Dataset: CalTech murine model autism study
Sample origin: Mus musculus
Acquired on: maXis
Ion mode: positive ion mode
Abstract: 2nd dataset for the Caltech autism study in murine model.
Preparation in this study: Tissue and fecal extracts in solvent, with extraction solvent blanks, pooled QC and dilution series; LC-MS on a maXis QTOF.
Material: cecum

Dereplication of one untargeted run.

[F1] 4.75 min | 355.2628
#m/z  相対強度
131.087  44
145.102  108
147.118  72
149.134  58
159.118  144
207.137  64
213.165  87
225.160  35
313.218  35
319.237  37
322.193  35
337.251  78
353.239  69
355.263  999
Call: The ion is C24H35O2+.
Fragment ions: m/z 355.263 C24H35O2+ (precursor); m/z 337.251 C24H33O+ (H2O lost); m/z 313.218 C21H29O2+ (C3H6 lost); m/z 213.165 C16H21+; m/z 207.137 C13H19O2+; m/z 159.118 C12H15+; m/z 147.118 C11H15+; m/z 145.102 C11H13+

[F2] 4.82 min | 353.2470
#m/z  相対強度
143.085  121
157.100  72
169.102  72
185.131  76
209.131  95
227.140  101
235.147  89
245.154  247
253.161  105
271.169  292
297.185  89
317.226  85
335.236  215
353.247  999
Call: The ion is C24H33O2+.
Fragment ions: m/z 353.247 C24H33O2+ (precursor); m/z 335.236 C24H31O+ (H2O lost); m/z 317.226 C24H29+ (2 H2O lost); m/z 297.185 C20H25O2+ (C4H8 lost); m/z 271.169 C18H23O2+ (C6H10 lost); m/z 245.154 C16H21O2+; m/z 235.147 C18H19+; m/z 209.131 C16H17+; m/z 185.131 C14H17+; m/z 169.102 C13H13+; m/z 157.100 C12H13+; m/z 143.085 C11H11+

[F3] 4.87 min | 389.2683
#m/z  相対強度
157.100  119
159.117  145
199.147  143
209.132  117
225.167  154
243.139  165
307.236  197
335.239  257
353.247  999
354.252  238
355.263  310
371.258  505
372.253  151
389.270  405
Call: The ion is C24H37O4+.
Fragment ions: m/z 389.270 C24H37O4+ (precursor); m/z 371.258 C24H35O3+ (H2O lost); m/z 353.247 C24H33O2+ (2 H2O lost); m/z 335.239 C24H31O+ (3 H2O lost); m/z 243.139 C16H19O2+; m/z 209.132 C16H17+; m/z 199.147 C15H19+; m/z 159.117 C12H15+; m/z 157.100 C12H13+
Chance of each structure: 3,12-Diketocholanic acid, CC(CCC(=O)O)C1CCC2C3CCC4CC(=O)CCC4(C)C3CC(=O)C12C as [M+H]+ (24%); CC(CCC(=O)O)C1CCC2C3C(O)C(O)C4CC(O)CCC4(C)C3CC(O)C12C as [M+H-2H2O]+ (4%); none of these (72%)

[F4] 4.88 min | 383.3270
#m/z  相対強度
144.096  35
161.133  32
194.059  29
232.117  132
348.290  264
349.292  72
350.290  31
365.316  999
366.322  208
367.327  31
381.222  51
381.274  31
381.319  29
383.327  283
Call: Likely formula C22H42N2O3 ([M+H]+, ion C22H43N2O3+).
Fragment ions: m/z 383.327 C22H43N2O3+ (precursor); m/z 365.316 C22H41N2O2+ (H2O lost); m/z 348.290 C22H38NO2+ (H2O + NH3 lost)

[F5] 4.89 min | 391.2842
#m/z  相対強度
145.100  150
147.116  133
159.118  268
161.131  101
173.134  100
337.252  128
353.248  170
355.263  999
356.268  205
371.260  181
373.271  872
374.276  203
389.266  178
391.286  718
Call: The ion is C24H39O4+.
Fragment ions: m/z 391.286 C24H39O4+ (precursor); m/z 373.271 C24H37O3+ (H2O lost); m/z 355.263 C24H35O2+ (2 H2O lost); m/z 337.252 C24H33O+ (3 H2O lost); m/z 159.118 C12H15+; m/z 147.116 C11H15+; m/z 145.100 C11H13+

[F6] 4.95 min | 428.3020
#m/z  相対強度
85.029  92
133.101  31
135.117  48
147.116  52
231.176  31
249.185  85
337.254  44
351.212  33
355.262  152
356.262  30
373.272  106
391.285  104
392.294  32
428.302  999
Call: [M+H]+ of CAR 16:2;O2, C23H41NO6 (rule-based lipid annotation). The places of the oxygens and of any double bond are not determined.
Fragment ions: m/z 428.302 C23H42NO6+ (precursor); m/z 249.185 C16H25O2+; m/z 231.176 C16H23O+; m/z 147.116 C11H15+; m/z 135.117 C10H15+; m/z 133.101 C10H13+; m/z 85.029 C4H5O2+

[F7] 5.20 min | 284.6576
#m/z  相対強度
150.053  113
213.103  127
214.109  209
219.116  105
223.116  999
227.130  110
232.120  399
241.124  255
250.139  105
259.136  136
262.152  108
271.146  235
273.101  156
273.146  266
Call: No confident match or formula.

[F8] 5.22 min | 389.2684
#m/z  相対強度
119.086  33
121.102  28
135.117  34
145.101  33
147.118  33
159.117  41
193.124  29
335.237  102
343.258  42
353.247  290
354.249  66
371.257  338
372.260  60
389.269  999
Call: The ion is C24H37O4+. Class: Steroids and steroid derivatives.
Fragment ions: m/z 389.269 C24H37O4+ (precursor); m/z 371.257 C24H35O3+ (H2O lost); m/z 353.247 C24H33O2+ (2 H2O lost); m/z 335.237 C24H31O+ (3 H2O lost); m/z 193.124 C12H17O2+; m/z 159.117 C12H15+; m/z 147.118 C11H15+; m/z 145.101 C11H13+; m/z 135.117 C10H15+; m/z 121.102 C9H13+; m/z 119.086 C9H11+

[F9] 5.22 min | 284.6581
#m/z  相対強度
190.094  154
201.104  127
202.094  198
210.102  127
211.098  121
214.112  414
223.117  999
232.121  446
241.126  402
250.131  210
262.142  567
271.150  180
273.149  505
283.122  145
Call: Not annotated.

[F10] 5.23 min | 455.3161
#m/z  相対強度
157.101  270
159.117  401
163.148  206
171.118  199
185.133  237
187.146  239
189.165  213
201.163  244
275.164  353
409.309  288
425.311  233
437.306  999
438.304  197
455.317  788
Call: The ion is C29H43O4+.
Fragment ions: m/z 455.317 C29H43O4+ (precursor); m/z 437.306 C29H41O3+ (H2O lost); m/z 409.309 C28H41O2+ (CH2O2 lost); m/z 275.164 C17H23O3+; m/z 201.163 C15H21+; m/z 189.165 C14H21+; m/z 185.133 C14H17+; m/z 171.118 C13H15+; m/z 163.148 C12H19+; m/z 159.117 C12H15+; m/z 157.101 C12H13+

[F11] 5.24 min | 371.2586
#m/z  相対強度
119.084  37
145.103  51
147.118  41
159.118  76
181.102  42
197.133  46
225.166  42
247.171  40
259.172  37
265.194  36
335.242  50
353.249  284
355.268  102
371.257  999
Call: The ion is C24H35O3+. Possibly formed in the source.
Fragment ions: m/z 371.257 C24H35O3+ (precursor); m/z 353.249 C24H33O2+ (H2O lost); m/z 265.194 C20H25+; m/z 247.171 C16H23O2+; m/z 197.133 C15H17+; m/z 159.118 C12H15+; m/z 119.084 C9H11+

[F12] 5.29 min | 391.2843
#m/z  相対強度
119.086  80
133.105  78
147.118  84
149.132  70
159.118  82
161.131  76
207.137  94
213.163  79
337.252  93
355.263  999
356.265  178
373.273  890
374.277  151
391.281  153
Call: The ion is C24H39O4+. Class: Steroids and steroid derivatives.
Fragment ions: m/z 391.281 C24H39O4+ (precursor); m/z 373.273 C24H37O3+ (H2O lost); m/z 355.263 C24H35O2+ (2 H2O lost); m/z 337.252 C24H33O+ (3 H2O lost); m/z 213.163 C16H21+; m/z 207.137 C13H19O2+; m/z 161.131 C12H17+; m/z 149.132 C11H17+; m/z 119.086 C9H11+

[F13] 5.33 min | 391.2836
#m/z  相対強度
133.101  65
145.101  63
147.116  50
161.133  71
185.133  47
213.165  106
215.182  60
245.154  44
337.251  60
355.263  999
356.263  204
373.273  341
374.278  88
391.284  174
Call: The ion is C24H39O4+.
Fragment ions: m/z 391.284 C24H39O4+ (precursor); m/z 373.273 C24H37O3+ (H2O lost); m/z 355.263 C24H35O2+ (2 H2O lost); m/z 337.251 C24H33O+ (3 H2O lost); m/z 245.154 C16H21O2+; m/z 213.165 C16H21+; m/z 185.133 C14H17+; m/z 161.133 C12H17+; m/z 147.116 C11H15+; m/z 145.101 C11H13+; m/z 133.101 C10H13+

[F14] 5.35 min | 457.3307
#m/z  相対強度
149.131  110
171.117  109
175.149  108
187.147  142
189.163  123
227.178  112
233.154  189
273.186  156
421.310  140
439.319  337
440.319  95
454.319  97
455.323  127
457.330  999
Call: The ion is C29H45O4+.
Fragment ions: m/z 439.319 C29H43O3+ (H2O lost); m/z 421.310 C29H41O2+ (2 H2O lost); m/z 273.186 C18H25O2+; m/z 233.154 C15H21O2+; m/z 227.178 C17H23+; m/z 189.163 C14H21+; m/z 187.147 C14H19+; m/z 175.149 C13H19+; m/z 171.117 C13H15+; m/z 149.131 C11H17+

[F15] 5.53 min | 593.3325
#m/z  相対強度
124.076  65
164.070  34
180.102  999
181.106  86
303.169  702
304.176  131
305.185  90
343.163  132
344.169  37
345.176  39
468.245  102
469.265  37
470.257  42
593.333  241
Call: Likely formula C33H44N4O6 ([M+H]+, ion C33H45N4O6+).
Fragment ions: m/z 468.245 C26H34N3O5+; m/z 305.185 C17H25N2O3+; m/z 304.176 C14H26NO6+; m/z 303.169 C17H23N2O3+; m/z 180.102 C10H14NO2+; m/z 124.076 C7H10NO+
Chance of each structure for C33H44N4O6 [M+H]+: Urobilinogen, CCC1=C(C)C(Cc2[nH]c(Cc3[nH]c(CC4NC(=O)C(C)=C4CC)c(C)c3CCC(=O)O)c(CCC(=O)O)c2C)NC1=O (53%); CCC1=C(C)C(Cc2[nH]c(Cc3[nH]c(CC4NC(=O)C(CC)=C4C)c(C)c3CCC(=O)O)c(CCC(=O)O)c2C)NC1=O (6%); none of these (41%)

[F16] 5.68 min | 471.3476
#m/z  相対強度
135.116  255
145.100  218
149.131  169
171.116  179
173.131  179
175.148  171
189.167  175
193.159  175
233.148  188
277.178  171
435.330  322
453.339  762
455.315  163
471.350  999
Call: The ion is C30H47O4+.
Fragment ions: m/z 471.350 C30H47O4+ (precursor); m/z 455.315 C29H43O4+ (CH4 lost); m/z 453.339 C30H45O3+ (H2O lost); m/z 277.178 C17H25O3+; m/z 193.159 C13H21O+; m/z 175.148 C13H19+; m/z 171.116 C13H15+; m/z 149.131 C11H17+; m/z 145.100 C11H13+; m/z 135.116 C10H15+
Chance of each structure: enoxolone, CC1(C(=O)O)CCC2(C)CCC3(C)C(=CC(=O)C4C5(C)CCC(O)C(C)(C)C5CCC43C)C2C1 as [M+H]+ (30%); CC1(C(=O)O)CCC2(C)CCC3(C)C(=C2C1)C=CC1C2(C)CCC(O)C(C)(CO)C2CCC13C as [M+H]+ (5%); Macedonic acid, CC12CCC3(C)C(=C1CC(C)(C(=O)O)C(O)C2)C=CC1C2(C)CCC(O)C(C)(C)C2CCC13C as [M+H]+ (4%); CC1(CO)CCC2(CO)C(=C3C=CC4C5(C)CCC(O)C(C)(CO)C5CCC4(C)C3(C)CC2O)C1 as [M+H-H2O]+ (3%); none of these (58%)

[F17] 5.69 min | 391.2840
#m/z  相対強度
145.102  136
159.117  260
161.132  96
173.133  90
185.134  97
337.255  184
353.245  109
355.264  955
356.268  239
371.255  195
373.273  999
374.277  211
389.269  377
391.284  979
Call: The ion is C24H39O4+.
Fragment ions: m/z 391.284 C24H39O4+ (precursor); m/z 373.273 C24H37O3+ (H2O lost); m/z 355.264 C24H35O2+ (2 H2O lost); m/z 337.255 C24H33O+ (3 H2O lost); m/z 173.133 C13H17+; m/z 161.132 C12H17+; m/z 159.117 C12H15+; m/z 145.102 C11H13+

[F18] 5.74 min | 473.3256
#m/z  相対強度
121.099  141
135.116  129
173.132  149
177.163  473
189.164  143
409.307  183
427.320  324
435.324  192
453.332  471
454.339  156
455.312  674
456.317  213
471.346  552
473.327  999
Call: The ion is C29H45O5+.
Fragment ions: m/z 473.327 C29H45O5+ (precursor); m/z 455.312 C29H43O4+ (H2O lost); m/z 427.320 C28H43O3+ (CH2O2 lost); m/z 409.307 C28H41O2+ (CH2O2 + H2O lost); m/z 189.164 C14H21+; m/z 177.163 C13H21+; m/z 173.132 C13H17+; m/z 135.116 C10H15+

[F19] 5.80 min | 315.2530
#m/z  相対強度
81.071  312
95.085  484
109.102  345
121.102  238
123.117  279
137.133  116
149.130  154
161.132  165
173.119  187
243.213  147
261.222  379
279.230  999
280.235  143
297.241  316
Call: The ion is C18H35O4+.
Fragment ions: m/z 297.241 C18H33O3+ (H2O lost); m/z 279.230 C18H31O2+ (2 H2O lost); m/z 261.222 C18H29O+ (3 H2O lost); m/z 161.132 C12H17+; m/z 137.133 C10H17+; m/z 123.117 C9H15+; m/z 109.102 C8H13+; m/z 95.085 C7H11+

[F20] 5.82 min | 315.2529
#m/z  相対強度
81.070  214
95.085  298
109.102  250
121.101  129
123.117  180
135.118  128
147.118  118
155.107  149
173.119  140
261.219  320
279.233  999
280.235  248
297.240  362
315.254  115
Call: The ion is C18H35O4+.
Fragment ions: m/z 315.254 C18H35O4+ (precursor); m/z 297.240 C18H33O3+ (H2O lost); m/z 279.233 C18H31O2+ (2 H2O lost); m/z 261.219 C18H29O+ (3 H2O lost); m/z 155.107 C9H15O2+; m/z 135.118 C10H15+; m/z 123.117 C9H15+; m/z 121.101 C9H13+; m/z 109.102 C8H13+; m/z 95.085 C7H11+; m/z 81.070 C6H9+
